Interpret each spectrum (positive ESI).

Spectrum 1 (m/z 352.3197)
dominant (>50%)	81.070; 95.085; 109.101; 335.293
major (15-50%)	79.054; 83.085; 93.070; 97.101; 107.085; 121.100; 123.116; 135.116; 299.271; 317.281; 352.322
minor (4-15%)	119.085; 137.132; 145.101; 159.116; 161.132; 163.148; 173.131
Composition C22H42NO2+; not identified further. tR 11.1 min.
Assigned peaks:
  79.054 C6H7+
  81.070 C6H9+
  83.085 C6H11+
  93.070 C7H9+
  95.085 C7H11+
  97.101 C7H13+
  107.085 C8H11+
  109.101 C8H13+
  119.085 C9H11+
  121.100 C9H13+
  123.116 C9H15+
  135.116 C10H15+
  137.132 C10H17+
  145.101 C11H13+
  159.116 C12H15+
  161.132 C12H17+
  163.148 C12H19+
  173.131 C13H17+
  335.293 C22H39O2+ (loss of NH3)
  352.322 precursor

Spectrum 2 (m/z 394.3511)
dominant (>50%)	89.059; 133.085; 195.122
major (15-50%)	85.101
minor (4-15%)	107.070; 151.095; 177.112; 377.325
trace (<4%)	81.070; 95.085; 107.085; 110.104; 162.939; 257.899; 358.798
C21H48NO5+; most likely C21H44O5 as [M+NH4]+. No structure assigned. Class: Organooxygen compounds. tR 11.1 min.
Possible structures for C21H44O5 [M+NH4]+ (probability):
  2-[2-[2-(2-tridecoxyethoxy)ethoxy]ethoxy]ethanol, CCCCCCCCCCCCCOCCOCCOCCOCCO: 0.13
  2-[2-[2-(2-tridecan-7-yloxyethoxy)ethoxy]ethoxy]ethanol, CCCCCCC(CCCCCC)OCCOCCOCCOCCO: 0.06
  CCCCCCCCCCCC(C)OCCOCCOCCOCCO (in silico): 0.04
  not listed: 0.77
Assigned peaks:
  85.101 C6H13+
  107.070 C4H11O3+
  151.095 C6H15O4+
  195.122 C8H19O5+
  377.325 C21H45O5+ (loss of NH3)

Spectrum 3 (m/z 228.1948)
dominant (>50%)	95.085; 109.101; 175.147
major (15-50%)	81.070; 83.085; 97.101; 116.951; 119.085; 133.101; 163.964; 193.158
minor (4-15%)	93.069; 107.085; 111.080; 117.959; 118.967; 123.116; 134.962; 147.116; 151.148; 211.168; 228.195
Composition C13H26NO2+; not identified further. tR 11.2 min.
Assigned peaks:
  81.070 C6H9+
  83.085 C6H11+
  93.069 C7H9+
  95.085 C7H11+
  97.101 C7H13+
  107.085 C8H11+
  109.101 C8H13+
  111.080 C7H11O+
  119.085 C9H11+
  123.116 C9H15+
  133.101 C10H13+ (loss of C3H13NO2)
  147.116 C11H15+ (loss of C2H11NO2)
  151.148 C11H19+ (loss of C2H7NO2)
  175.147 C13H19+ (loss of 2 H2O + NH3)
  193.158 C13H21O+ (loss of H2O + NH3)
  211.168 C13H23O2+ (loss of NH3)
  228.195 precursor

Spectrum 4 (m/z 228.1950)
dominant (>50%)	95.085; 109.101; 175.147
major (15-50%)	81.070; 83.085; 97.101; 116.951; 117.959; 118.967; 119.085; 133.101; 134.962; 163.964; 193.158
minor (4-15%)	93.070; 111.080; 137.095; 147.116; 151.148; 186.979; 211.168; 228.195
Composition C13H26NO2+; not identified further. tR 11.3 min.
Assigned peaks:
  81.070 C6H9+
  83.085 C6H11+
  93.070 C7H9+
  95.085 C7H11+
  97.101 C7H13+
  109.101 C8H13+
  111.080 C7H11O+
  119.085 C9H11+
  133.101 C10H13+ (loss of C3H13NO2)
  147.116 C11H15+ (loss of C2H11NO2)
  151.148 C11H19+ (loss of C2H7NO2)
  175.147 C13H19+ (loss of 2 H2O + NH3)
  193.158 C13H21O+ (loss of H2O + NH3)
  211.168 C13H23O2+ (loss of NH3)
  228.195 precursor

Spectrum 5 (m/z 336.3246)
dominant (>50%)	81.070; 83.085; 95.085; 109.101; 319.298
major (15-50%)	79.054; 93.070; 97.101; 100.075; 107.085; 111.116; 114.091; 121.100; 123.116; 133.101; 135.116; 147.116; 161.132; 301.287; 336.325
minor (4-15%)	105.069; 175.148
Composition C22H42NO+; not identified further. tR 11.3 min.
Assigned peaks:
  79.054 C6H7+
  81.070 C6H9+
  83.085 C6H11+
  93.070 C7H9+
  95.085 C7H11+
  97.101 C7H13+
  100.075 C5H10NO+
  105.069 C8H9+
  107.085 C8H11+
  109.101 C8H13+
  111.116 C8H15+
  114.091 C6H12NO+
  121.100 C9H13+
  123.116 C9H15+
  133.101 C10H13+
  135.116 C10H15+
  147.116 C11H15+
  161.132 C12H17+
  175.148 C13H19+
  301.287 C22H37+ (loss of H2O + NH3)
  319.298 C22H39O+ (loss of NH3)
  336.325 precursor

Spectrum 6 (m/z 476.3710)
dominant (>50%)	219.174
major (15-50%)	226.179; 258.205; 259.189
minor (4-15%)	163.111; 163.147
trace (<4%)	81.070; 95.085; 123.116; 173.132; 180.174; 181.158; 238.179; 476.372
Ion formula probably C29H50NO4+. tR 11.3 min.
Assigned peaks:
  163.111 C11H15O+
  163.147 C12H19+
  219.174 C15H23O+
  226.179 C13H24NO2+
  258.205 C14H28NO3+
  259.189 C14H27O4+
  476.372 precursor

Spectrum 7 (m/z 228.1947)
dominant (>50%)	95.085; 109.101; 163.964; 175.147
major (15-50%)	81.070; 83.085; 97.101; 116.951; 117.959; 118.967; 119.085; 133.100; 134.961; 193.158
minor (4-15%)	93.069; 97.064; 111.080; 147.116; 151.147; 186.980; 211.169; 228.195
Composition C13H26NO2+; not identified further. tR 11.4 min.
Assigned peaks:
  81.070 C6H9+
  83.085 C6H11+
  93.069 C7H9+
  95.085 C7H11+
  97.064 C6H9O+
  97.101 C7H13+
  109.101 C8H13+
  111.080 C7H11O+
  119.085 C9H11+
  133.100 C10H13+ (loss of C3H13NO2)
  147.116 C11H15+ (loss of C2H11NO2)
  151.147 C11H19+ (loss of C2H7NO2)
  175.147 C13H19+ (loss of 2 H2O + NH3)
  193.158 C13H21O+ (loss of H2O + NH3)
  211.169 C13H23O2+ (loss of NH3)
  228.195 precursor

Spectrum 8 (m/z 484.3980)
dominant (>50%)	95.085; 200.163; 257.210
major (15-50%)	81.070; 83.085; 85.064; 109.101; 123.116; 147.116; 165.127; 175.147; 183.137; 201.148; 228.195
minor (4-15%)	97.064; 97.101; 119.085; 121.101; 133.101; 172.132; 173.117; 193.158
Ion formula probably C28H54NO5+. tR 11.4 min.
Assigned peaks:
  81.070 C6H9+
  83.085 C6H11+
  85.064 C5H9O+
  95.085 C7H11+
  97.064 C6H9O+
  97.101 C7H13+
  109.101 C8H13+
  119.085 C9H11+
  121.101 C9H13+
  123.116 C9H15+
  133.101 C10H13+
  147.116 C11H15+
  165.127 C11H17O+
  172.132 C9H18NO2+
  173.117 C9H17O3+
  175.147 C13H19+
  183.137 C11H19O2+
  193.158 C13H21O+
  200.163 C11H22NO2+
  201.148 C11H21O3+
  228.195 C13H26NO2+
  257.210 C15H29O3+

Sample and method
Mass spectrometer: Q Exactive
Method: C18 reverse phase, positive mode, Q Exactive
Run type: blank
Project: Soil DOM
